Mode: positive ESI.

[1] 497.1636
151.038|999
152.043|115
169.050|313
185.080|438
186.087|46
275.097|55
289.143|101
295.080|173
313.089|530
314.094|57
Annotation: Fragments: 313.089 C14H17O8+, 185.080 C9H13O4+, 169.050 C8H9O4+, 151.038 C8H7O3+. Ion C23H29O12+, likely [M+H]+ of C23H28O12; structure open. Likely class: Tannins. Elutes at 198 s.
Chance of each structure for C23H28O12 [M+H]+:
  COc1cc(C(=O)OCC2OC(Oc3cc(OC)c(OC)c(OC)c3)C(O)C(O)C2O)ccc1O 52%
  none of these 48%

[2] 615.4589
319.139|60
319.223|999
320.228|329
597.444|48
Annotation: The ion is C36H64NaO6+. Elutes at 387 s.

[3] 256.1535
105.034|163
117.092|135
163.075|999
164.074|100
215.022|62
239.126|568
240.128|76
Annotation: Assigned ions: 239.126 C13H19O4+, 163.075 C10H11O2+, 117.092 C6H13O2+, 105.034 C7H5O+. Ion C13H22NO4+, likely [M+NH4]+ of C13H18O4; structure open. Likely class: Benzene and substituted derivatives. Elutes at 245 s.

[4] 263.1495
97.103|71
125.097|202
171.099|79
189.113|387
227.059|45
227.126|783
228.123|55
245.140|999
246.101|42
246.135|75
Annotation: Assigned ions: 245.140 C12H21O5+, 227.126 C12H19O4+, 189.113 C9H17O4+, 125.097 C8H13O+, 97.103 C7H13+. Ion C12H23O6+, likely [M+H]+ of C12H22O6; structure open. Likely class: Hydroxy acids and derivatives. Elutes at 179 s.

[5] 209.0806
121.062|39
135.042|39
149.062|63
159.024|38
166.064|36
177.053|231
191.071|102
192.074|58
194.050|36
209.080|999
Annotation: The ion is C11H13O4+. Elutes at 183 s.
Chance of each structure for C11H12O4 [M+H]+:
  Sinapaldehyde, COc1cc(C=CC=O)cc(OC)c1O 7%
  COC(=O)C1=COC2OCC3=CCC1C32 5%
  methyl 3-acetyl-2-hydroxy-5-methylbenzoate, COC(=O)c1cc(C)cc(C(C)=O)c1O 5%
  none of these 83%

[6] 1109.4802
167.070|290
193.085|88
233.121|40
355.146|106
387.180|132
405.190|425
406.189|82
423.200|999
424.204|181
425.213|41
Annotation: The ion is C54H77O24+. Likely class: Lignan glycosides. Elutes at 181 s.
Chance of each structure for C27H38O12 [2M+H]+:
  Ssioriside, COc1cc(CC(CO)C(COC2OCC(O)C(O)C2O)Cc2cc(OC)c(O)c(OC)c2)cc(OC)c1O 30%
  none of these 70%

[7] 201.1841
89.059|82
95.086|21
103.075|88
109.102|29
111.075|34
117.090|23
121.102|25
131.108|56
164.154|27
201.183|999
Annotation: Peaks explained: 131.108 C7H15O2+, 121.102 C9H13+, 117.090 C6H13O2+, 109.102 C8H13+, 103.075 C5H11O2+, 95.086 C7H11+. The ion is C12H25O2+. Likely class: Fatty Acyls. Elutes at 374 s.
Chance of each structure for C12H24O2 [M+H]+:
  Dodecanoic acid, CCCCCCCCCCCC(=O)O 24%
  Methyl undecanoate, CCCCCCCCCCC(=O)OC 9%
  none of these 67%

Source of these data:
Source given for the study: environmental samples
Acquired on: maXis
Setting: temperate forest facility
Method: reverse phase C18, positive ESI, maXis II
Material: soil swab near human cadaver
Treatment: cadaver decomposition
Study: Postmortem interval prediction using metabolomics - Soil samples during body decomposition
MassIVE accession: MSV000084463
